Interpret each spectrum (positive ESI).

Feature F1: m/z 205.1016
{"msms": {"115.060": 23,"118.071": [100, "C5H12NS+ (loss of C3H5NO2)"],"130.070": [17, "C6H12NS+ (loss of C2H5NO2)"],"132.086": [33, "C6H14NS+ (loss of C2H3NO2)"],"142.070": [26, "C7H12NS+ (loss of CH5NO2)"],"143.078": 53,"144.086": [44, "C7H14NS+ (loss of CH3NO2)"],"146.065": [91, "C6H12NOS+ (loss of C2H5NO)"],"159.097": [16, "C7H15N2S+ (loss of CH2O2)"],"170.065": [17, "C8H12NOS+ (loss of H2O + NH3)"]}}
Assignment: Formula C8H16N2O2S ([M+H]+), rings plus double bonds: 2. No structure assigned. Eluted at 107 s.

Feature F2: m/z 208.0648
{"msms": {"116.055": [15, "C5H10NS+ (loss of C2H4O4)"],"134.065": [18, "C5H12NOS+ (loss of C2H2O3)"],"144.050": [29, "C6H10NOS+ (loss of CH2O2 + H2O)"],"148.044": [8, "C5H10NO2S+ (loss of C2H4O2)"],"162.060": [100, "C6H12NO2S+ (loss of CH2O2)"],"163.063": 7}}
Assignment: Ion formula C7H14NO4S+; adduct and structure open. Likely class: Carboxylic acids and derivatives. Eluted at 158 s.

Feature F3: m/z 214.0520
{"msms": {"84.967": 19,"128.055": [67, "C6H10NS+ (loss of CH3NaO3)"],"129.061": 12,"144.049": [9, "C6H10NOS+ (loss of CH3NaO2)"],"146.065": [100, "C6H12NOS+ (loss of CHNaO2)"],"147.069": 40,"162.059": [22, "C6H12NO2S+ (loss of CHNaO)"],"184.010": 9,"202.022": 25,"203.024": 13}}
Assignment: Likely formula C7H13NO3S ([M+Na]+, ion C7H13NNaO3S+). Likely class: Carboxylic acids and derivatives. This ion alone may not settle the call. Eluted at 183 s.

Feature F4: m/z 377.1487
{"msms": {"120.085": 6,"172.092": 15,"200.085": 6,"216.081": [12, "C16H10N+ (loss of CH11N3O6)"],"243.092": 100,"244.095": 12,"377.149": [29, "precursor"]}}
Assignment: C17H20N4O6, seen as [M+H]+; assigned to Riboflavin, Cc1cc2nc3c(=O)[nH]c(=O)nc-3n(CC(O)C(O)C(O)CO)c2cc1C. Likely class: Pteridines and derivatives. Eluted at 189 s.
Possible structures for C17H20N4O6 [M+H]+ (probability): Riboflavin, Cc1cc2nc3c(=O)[nH]c(=O)nc-3n(CC(O)C(O)C(O)CO)c2cc1C: 93%; other: 7%

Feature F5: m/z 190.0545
{"msms": {"89.045": 8,"91.060": 5,"92.055": 13,"116.055": [50, "C5H10NS+ (loss of C2H2O3)"],"134.065": [44, "C5H12NOS+ (loss of C2O2)"],"144.050": [72, "C6H10NOS+ (loss of CH2O2)"],"145.053": 7,"148.045": [21, "C5H10NO2S+ (loss of C2H2O)"],"162.060": [100, "C6H12NO2S+ (loss of CO)"],"163.063": 9}}
Assignment: Ion formula C7H12NO3S+; adduct and structure open. Likely class: Carboxylic acids and derivatives. Eluted at 157 s.

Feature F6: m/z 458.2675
{"msms": {"205.138": 16,"206.122": 95,"207.126": 13,"221.133": [18, "C17H17+"],"222.117": 100,"223.120": 15,"277.195": 14,"293.191": [16, "C21H25O+ (loss of C4H11N3O4)"],"441.242": [16, "C25H33N2O5+ (loss of NH3)"],"458.268": [59, "precursor"]}}
Assignment: Likely formula C25H35N3O5 ([M+H]+, ion C25H36N3O5+). Likely class: Phenols. Eluted at 194 s.

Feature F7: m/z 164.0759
{"msms": {"91.061": 30,"94.071": 39,"104.056": 28,"116.055": [13, "C5H10NS+ (loss of CH4O2)"],"117.061": 14,"118.070": [35, "C5H12NS+ (loss of CH2O2)"],"122.065": [83, "C4H12NOS+ (loss of C2H2O)"],"144.049": 14,"146.065": [36, "C6H12NOS+ (loss of H2O)"],"164.076": [100, "precursor"]}}
Assignment: Ion formula C6H14NO2S+; adduct and structure open. Eluted at 193 s.

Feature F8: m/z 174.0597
{"msms": {"91.060": 12,"104.055": 11,"117.062": 8,"118.070": [10, "C5H12NS+ (loss of C2O2)"],"128.055": [100, "C6H10NS+ (loss of CH2O2)"],"129.054": 11,"132.049": [46, "C5H10NOS+ (loss of C2H2O)"],"146.065": [70, "C6H12NOS+ (loss of CO)"],"147.069": 7}}
Assignment: Tentative composition C7H12NO2S+. This ion alone may not settle the call. Eluted at 183 s.

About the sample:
Source: Mus musculus
Acquired on: impact
Study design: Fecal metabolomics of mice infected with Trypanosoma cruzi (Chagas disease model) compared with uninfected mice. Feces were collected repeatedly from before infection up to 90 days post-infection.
Run details: latitude and longitude as deposited: 32.84 N, 117.26 W; infection phase: post; material: feces; time: day 28 post-infection; extract: 50% methanol; method: LC-MS C18 positive ESI, maXis Impact; treatment: Trypanosoma cruzi infection (CL+Luc); health: Chagas disease (infected)
Keywords: Chagas, fecal, Trypanosoma cruzi
